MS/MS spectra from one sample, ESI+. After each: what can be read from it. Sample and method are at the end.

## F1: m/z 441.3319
81.070 / 13 C6H9+ | 98.061 / 6 C5H8NO+ | 164.107 / 31 C10H14NO+ | 168.102 / 25 C9H14NO2+ | 223.144 / 60 C12H19N2O2+ | 224.200 / 17
423.318 / 10 | 441.331 / 100 C24H45N2O5+ (precursor)
Annotation: Best ion formula, uncertain: C24H45N2O5+. Confidence 0.65. Observed at 3.9 min.

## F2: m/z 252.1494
123.092 / 99 C7H11N2+ (loss of C9H7N) | 130.065 / 100 C9H8N+ (loss of C7H10N2) | 223.150 / 5 | 252.149 / 26 C16H18N3+ (precursor)
Annotation: Ion C16H18N3+, likely [M+H]+ of C16H17N3; structure open. Class: Indoles and derivatives. Confidence 0.99. Observed at 3.9 min.

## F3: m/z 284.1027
167.061 / 6 C11H7N2+ (loss of C4H7NO3) | 185.071 / 99 C11H9N2O+ (loss of C4H5NO2) | 213.066 / 66 C12H9N2O2+ (loss of C3H5NO) | 238.097 / 100 C14H12N3O+ (loss of CH2O2) | 284.102 / 26 C15H14N3O3+ (precursor)
Annotation: Ion C15H14N3O3+, likely [M+H]+ of C15H13N3O3; structure open. Confidence 1.00. Observed at 4.0 min.
Possible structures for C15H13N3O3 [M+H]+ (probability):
- 29% 2-(9H-pyrido[3,4-b]indole-3-carbonylamino)propanoic acid, CC(NC(=O)c1cc2c(cn1)[nH]c1ccccc12)C(=O)O
- 15% CC(NC(=O)c1nccc2c1[nH]c1ccccc12)C(=O)O (in silico)
- 56% not listed

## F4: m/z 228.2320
55.055 / 16 C4H7+ (loss of C10H23NO) | 67.055 / 11 C5H7+ (loss of C9H23NO) | 69.070 / 20 C5H9+ (loss of C9H21NO) | 81.070 / 17 C6H9+ (loss of C8H21NO) | 83.086 / 22 C6H11+ (loss of C8H19NO) | 84.081 / 12 C5H10N+ (loss of C9H20O)
95.086 / 33 C7H11+ (loss of C7H19NO) | 97.102 / 11 C7H13+ (loss of C7H17NO) | 109.101 / 15 C8H13+ (loss of C6H17NO) | 228.232 / 100 C14H30NO+ (precursor)
Annotation: Ion C14H30NO+, likely [M+H]+ of C14H29NO; structure open. Confidence 0.81. Observed at 4.1 min.

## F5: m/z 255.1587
57.070 / 21 C4H9+ (loss of C10H14O4) | 95.086 / 8 C7H11+ (loss of C7H12O4) | 109.101 / 30 C8H13+ (loss of C6H10O4) | 135.080 / 8 C9H11O+ (loss of C5H12O3) | 137.096 / 10 C9H13O+ (loss of C5H10O3) | 139.075 / 20 C8H11O2+ (loss of C6H12O2)
149.132 / 18 C11H17+ (loss of C3H6O4) | 151.148 / 18 C11H19+ (loss of C3H4O4) | 167.143 / 12 C11H19O+ (loss of C3H4O3) | 195.138 / 100 C12H19O2+ (loss of C2H4O2)
Annotation: Ion C14H23O4+, likely [M+H]+ of C14H22O4; structure open. Confidence 0.91. Observed at 4.1 min.

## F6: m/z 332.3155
57.070 / 5 C4H9+ | 70.066 / 9 C4H8N+ | 88.076 / 21 C4H10NO+ | 102.092 / 11 C5H12NO+ | 222.204 / 6 | 270.279 / 68 C17H36NO+ (loss of C2H6O2)
270.311 / 4 | 314.306 / 5 C19H40NO2+ (loss of H2O) | 332.316 / 100 C19H42NO3+ (precursor)
Annotation: Ion C19H42NO3+, likely [M+H]+ of C19H41NO3; structure open. Class: Organonitrogen compounds. Confidence 0.91. Observed at 4.1 min.
Possible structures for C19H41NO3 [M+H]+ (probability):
- 20% CCCCCCCCCCCCCN(CCO)CCOCCO (in silico)
- 80% not listed

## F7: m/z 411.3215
72.081 / 7 C4H10N+ | 98.060 / 20 C5H8NO+ | 144.065 / 10 C6H10NO3+ | 164.106 / 7 C10H14NO+ | 182.117 / 7 C10H16NO2+ | 182.190 / 100 C12H24N+
200.128 / 58 C10H18NO3+ | 219.799 / 13 | 381.311 / 39 C22H41N2O3+ (loss of CH2O) | 411.321 / 37 C23H43N2O4+ (precursor)
Annotation: Ion formula C23H43N2O4+; adduct and structure open. Confidence 0.97. Observed at 4.2 min.

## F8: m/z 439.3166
56.050 / 9 C3H6N+ | 81.070 / 10 C6H9+ | 98.060 / 20 C5H8NO+ | 136.112 / 15 C9H14N+ | 164.107 / 50 C10H14NO+ | 193.133 / 8 C11H17N2O+
239.138 / 53 C12H19N2O3+ | 240.195 / 55 C14H26NO2+ (loss of C10H17NO3) | 421.305 / 10 C24H41N2O4+ (loss of H2O) | 439.316 / 100 C24H43N2O5+ (precursor)
Annotation: Ion formula C24H43N2O5+; adduct and structure open. Confidence 0.99. Observed at 4.2 min.

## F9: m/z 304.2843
56.050 / 13 C3H6N+ | 57.071 / 9 C4H9+ | 58.066 / 15 C3H8N+ | 71.086 / 5 C5H11+ | 74.060 / 13 C3H8NO+ | 88.076 / 19 C4H10NO+
118.087 / 7 C5H12NO2+ (loss of C12H26O) | 122.081 / 14 C4H12NO3+ (loss of C13H26) | 256.263 / 69 C16H34NO+ (loss of CH4O2) | 304.284 / 100 C17H38NO3+ (precursor)
Annotation: Ion formula C17H38NO3+; adduct and structure open. Class: Organonitrogen compounds. Confidence 0.98. Observed at 4.2 min.

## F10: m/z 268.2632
57.070 / 7 C4H9+ | 67.064 / 3 | 70.066 / 3 C4H8N+ (loss of C13H26O) | 71.086 / 3 C5H11+ (loss of C12H23NO) | 86.060 / 17 C4H8NO+ (loss of C13H26) | 100.076 / 38 C5H10NO+ (loss of C12H24)
223.167 / 5 | 268.263 / 100 C17H34NO+ (precursor)
Annotation: Ion formula C17H34NO+; adduct and structure open. Confidence 1.00. Observed at 4.2 min.

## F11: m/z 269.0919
195.092 / 6 C13H11N2+ (loss of C2H2O3) | 196.077 / 12 C13H10NO+ (loss of C2H3NO2) | 241.097 / 100 C14H13N2O2+ (loss of CO) | 269.092 / 43 C15H13N2O3+ (precursor)
Annotation: Ion C15H13N2O3+, likely [M+H]+ of C15H12N2O3; structure open. Class: Harmala alkaloids. Confidence 0.96. Observed at 4.2 min.
Possible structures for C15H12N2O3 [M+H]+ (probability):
- 14% CCC(=O)c1nc(C(=O)O)cc2c1[nH]c1ccccc12 (in silico)
- 11% 1-acetyl-4-methyl-9H-pyrido[3,4-b]indole-3-carboxylic acid, CC(=O)c1nc(C(=O)O)c(C)c2c1[nH]c1ccccc12
- 5% CC(=O)c1nc(C(=O)O)cc2c3ccccc3n(C)c12 (in silico)
- 70% not listed

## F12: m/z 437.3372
56.050 / 6 C3H6N+ | 81.070 / 10 C6H9+ | 98.060 / 17 C5H8NO+ | 136.112 / 22 C9H14N+ | 164.107 / 51 C10H14NO+ | 182.118 / 20 C10H16NO2+
237.160 / 47 C13H21N2O2+ | 238.216 / 50 C15H28NO+ (loss of C10H17NO3) | 419.324 / 8 | 437.337 / 100 C25H45N2O4+ (precursor)
Annotation: Ion C25H45N2O4+, likely [M+H]+ of C25H44N2O4; structure open. Confidence 0.71. Observed at 4.3 min.

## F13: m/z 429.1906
69.034 / 5 C4H5O+ | 81.034 / 4 C5H5O+ | 105.070 / 5 C8H9+ | 119.086 / 63 C9H11+ | 133.065 / 100 C9H9O+ | 223.160 / 4
Annotation: Best ion formula, uncertain: C24H29O7+. Confidence 0.88. Observed at 4.4 min.

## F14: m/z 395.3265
98.060 / 21 C5H8NO+ | 136.112 / 6 C9H14N+ | 138.128 / 4 C9H16N+ | 164.107 / 33 C10H14NO+ | 195.149 / 42 C11H19N2O+ | 196.206 / 39 C13H26N+ (loss of C10H17NO3)
306.242 / 4 | 321.251 / 4 | 377.314 / 8 | 395.326 / 100 C23H43N2O3+ (precursor)
Annotation: Ion formula C23H43N2O3+; adduct and structure open. Confidence 0.98. Observed at 4.4 min.
Possible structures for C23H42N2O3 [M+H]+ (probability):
- 12% CN1C(=O)C2(CC(C)(C)N(O)C(C)(C)C2)OC12CCCCCCCCCCC2 (in silico)
- 88% not listed

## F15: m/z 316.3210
57.071 / 18 C4H9+ | 70.066 / 9 | 71.086 / 13 C5H11+ | 85.102 / 7 C6H13+ | 88.076 / 23 | 106.087 / 45
316.321 / 100 C19H42NO2+ (precursor)
Annotation: Ion formula C19H42NO2+; adduct and structure open. Confidence 1.00. Observed at 4.4 min.

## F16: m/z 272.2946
57.071 / 33 C4H9+ | 62.061 / 47 C2H8NO+ | 71.086 / 23 C5H11+ | 77.988 / 2 | 85.101 / 13 C6H13+ (loss of C11H25NO) | 102.065 / 2
221.809 / 2 | 221.841 / 3 | 272.295 / 100 C17H38NO+ (precursor)
Annotation: Ion C17H38NO+, likely [M+H]+ of C17H37NO; structure open. Confidence 0.99. Observed at 4.5 min.
Possible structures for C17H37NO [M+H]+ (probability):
- 12% CCCCCCCCCCCCCC(C)NCCO (in silico)
- 10% 2-pentadecoxyethanamine, CCCCCCCCCCCCCCCOCCN
- 78% not listed

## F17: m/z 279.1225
55.055 / 12 C4H7+ | 57.034 / 13 C3H5O+ | 57.070 / 12 C4H9+ | 69.034 / 42 C4H5O+ | 81.034 / 45 C5H5O+ (loss of C10H14O4) | 83.050 / 27 C5H7O+ (loss of C10H12O4)
111.044 / 20 C6H7O2+ (loss of C9H12O3) | 129.055 / 34 C6H9O3+ (loss of C9H10O2) | 133.065 / 100 C9H9O+ (loss of C6H10O4) | 279.122 / 19 C15H19O5+ (precursor)
Annotation: Ion formula C15H19O5+; adduct and structure open. Confidence 1.00. Observed at 4.6 min.

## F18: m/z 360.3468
63.011 / 7 | 70.065 / 7 C4H8N+ | 74.097 / 6 C4H12N+ | 88.076 / 22 C4H10NO+ | 102.091 / 13 C5H12NO+ | 222.760 / 10
298.311 / 78 C19H40NO+ (loss of C2H6O2) | 341.679 / 7 | 342.331 / 8 | 360.347 / 100 C21H46NO3+ (precursor)
Annotation: Ion C21H46NO3+, likely [M+H]+ of C21H45NO3; structure open. Class: Organonitrogen compounds. Confidence 0.94. Observed at 4.6 min.
Possible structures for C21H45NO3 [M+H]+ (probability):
- 22% CCCCCCCCCCCCCCCN(CCO)CCOCCO (in silico)
- 78% not listed

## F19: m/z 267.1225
67.041 / 4 | 71.050 / 8 C4H7O+ (loss of C10H12O4) | 83.049 / 13 C5H7O+ (loss of C9H12O4) | 101.060 / 6 C5H9O2+ (loss of C9H10O3) | 107.049 / 100 C7H7O+ (loss of C7H12O4) | 223.156 / 8
267.121 / 14 C14H19O5+ (precursor)
Annotation: Ion formula C14H19O5+; adduct and structure open. Confidence 0.99. Observed at 4.6 min.

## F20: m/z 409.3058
74.060 / 14 C3H8NO+ | 98.060 / 13 C5H8NO+ | 136.112 / 17 C9H14N+ | 154.123 / 13 C9H16NO+ | 182.118 / 30 C10H16NO2+ | 182.190 / 73 C12H24N+
200.128 / 33 C10H18NO3+ | 363.300 / 12 C22H39N2O2+ (loss of CH2O2) | 381.309 / 12 | 409.306 / 100 C23H41N2O4+ (precursor)
Annotation: Ion formula C23H41N2O4+; adduct and structure open. Confidence 0.93. Observed at 4.7 min.

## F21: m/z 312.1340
185.071 / 50 C11H9N2O+ (loss of C6H9NO2) | 213.066 / 34 C12H9N2O2+ (loss of C5H9NO) | 248.118 / 16 C16H14N3+ (loss of CH2O2 + H2O) | 266.128 / 100 C16H16N3O+ (loss of CH2O2) | 312.134 / 13 C17H18N3O3+ (precursor)
Annotation: Ion C17H18N3O3+, likely [M+H]+ of C17H17N3O3; structure open. Confidence 1.00. Observed at 4.7 min.
Possible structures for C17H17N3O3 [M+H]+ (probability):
- 31% CC(C)C(NC(=O)c1cc2c(cn1)[nH]c1ccccc12)C(=O)O
- 9% CC(C)C(NC(=O)c1nccc2c1[nH]c1ccccc12)C(=O)O (in silico)
- 60% not listed

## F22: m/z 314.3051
57.070 / 4 C4H9+ | 86.060 / 14 C4H8NO+ | 100.076 / 21 C5H10NO+ | 296.294 / 100 C19H38NO+ (loss of H2O) | 314.305 / 30 C19H40NO2+ (precursor)
Annotation: Ion C19H40NO2+, likely [M+H]+ of C19H39NO2; structure open. Confidence 0.88. Observed at 4.7 min.

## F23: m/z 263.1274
55.055 / 32 C4H7+ | 69.034 / 100 C4H5O+ (loss of C11H14O3) | 83.050 / 89 C5H7O+ (loss of C10H12O3) | 85.029 / 64 C4H5O2+ (loss of C11H14O2) | 111.044 / 18 C6H7O2+ (loss of C9H12O2) | 119.086 / 19 C9H11+ (loss of C6H8O4)
133.065 / 18 C9H9O+ (loss of C6H10O3) | 135.080 / 23 C9H11O+ (loss of C6H8O3) | 219.099 / 33 | 263.125 / 24 C15H19O4+ (precursor)
Annotation: Ion formula C15H19O4+; adduct and structure open. Confidence 0.97. Observed at 4.9 min.

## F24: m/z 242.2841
57.071 / 100 C4H9+ (loss of C12H27N) | 71.086 / 64 C5H11+ (loss of C11H25N) | 77.052 / 6 | 85.102 / 35 C6H13+ (loss of C10H23N) | 200.143 / 9 | 214.159 / 11
223.190 / 6 | 242.284 / 99 C16H36N+ (precursor)
Annotation: Ion formula C16H36N+; adduct and structure open. Class: Organonitrogen compounds. Confidence 1.00. Observed at 5.1 min.

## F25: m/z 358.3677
57.070 / 3 C4H9+ | 70.066 / 7 | 71.086 / 2 C5H11+ | 88.076 / 14 | 92.072 / 2 | 99.936 / 2
106.086 / 12 | 340.356 / 7 C22H46NO+ (loss of H2O) | 358.367 / 100 C22H48NO2+ (precursor)
Annotation: Ion formula C22H48NO2+; adduct and structure open. Confidence 1.00. Observed at 5.3 min.

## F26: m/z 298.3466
57.071 / 5 C4H9+ | 62.026 / 1 | 71.086 / 2 C5H11+ | 74.097 / 13 C4H12N+ | 117.015 / 1 | 135.045 / 1
220.085 / 6 | 284.029 / 4 | 298.347 / 100 C20H44N+ (precursor)
Annotation: Ion formula C20H44N+; adduct and structure open. Class: Organonitrogen compounds. Confidence 1.00. Observed at 5.3 min.

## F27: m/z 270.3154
57.071 / 89 C4H9+ | 69.071 / 8 C5H9+ | 71.086 / 58 C5H11+ (loss of C13H29N) | 85.102 / 38 C6H13+ (loss of C12H27N) | 93.096 / 6 | 95.085 / 6
102.951 / 6 | 221.884 / 13 | 270.314 / 100 C18H40N+ (precursor)
Annotation: Ion formula C18H40N+; adduct and structure open. Class: Organonitrogen compounds. Confidence 1.00. Observed at 5.6 min.

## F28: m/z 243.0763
57.071 / 7 | 62.896 / 6 | 112.039 / 17 C5H6NO2+ (loss of C8H5NO) | 120.044 / 6 C7H6NO+ (loss of C6H5NO2) | 140.034 / 22 C6H6NO3+ (loss of C7H5N) | 197.071 / 8 C12H9N2O+ (loss of CH2O2)
216.771 / 6 | 223.180 / 11 | 225.066 / 100 C13H9N2O2+ (loss of H2O)
Annotation: Ion C13H11N2O3+, likely [M+H]+ of C13H10N2O3; structure open. Class: Benzene and substituted derivatives. Confidence 0.98. Observed at 5.6 min.
Possible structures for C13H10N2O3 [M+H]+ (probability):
- 11% O=Cc1ccccc1NC(=O)c1ncccc1O (in silico)
- 89% not listed

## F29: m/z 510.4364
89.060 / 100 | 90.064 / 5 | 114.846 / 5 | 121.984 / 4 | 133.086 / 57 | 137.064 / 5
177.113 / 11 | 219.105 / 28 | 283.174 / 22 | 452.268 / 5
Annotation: Ion C27H60NO7+, likely [M+NH4]+ of C27H56O7; structure open. Confidence 0.92. Observed at 5.8 min.
Possible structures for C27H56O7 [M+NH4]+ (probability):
- 36% CCCCCCCCCCCCCCCOCCOCCOCCOCCOCCOCCO
- 7% CCCCCCCCCCCCCC(C)OCCOCCOCCOCCOCCOCCO (in silico)
- 57% not listed

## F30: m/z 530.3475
57.071 / 11 C4H9+ | 74.097 / 24 | 85.065 / 15 C5H9O+ | 91.055 / 11 C7H7+ | 111.081 / 11 C7H11O+ | 133.101 / 100 C10H13+
149.096 / 29 C10H13O+ | 153.091 / 11 C9H13O2+ | 171.101 / 20 C9H15O3+ | 189.112 / 13 C9H17O4+
Annotation: Ion formula C31H48NO6+; adduct and structure open. Class: Benzene and substituted derivatives. Confidence 0.97. Observed at 5.8 min.

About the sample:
Mass spectrometer: Q Exactive HF
This injection: run type: medium control
Title: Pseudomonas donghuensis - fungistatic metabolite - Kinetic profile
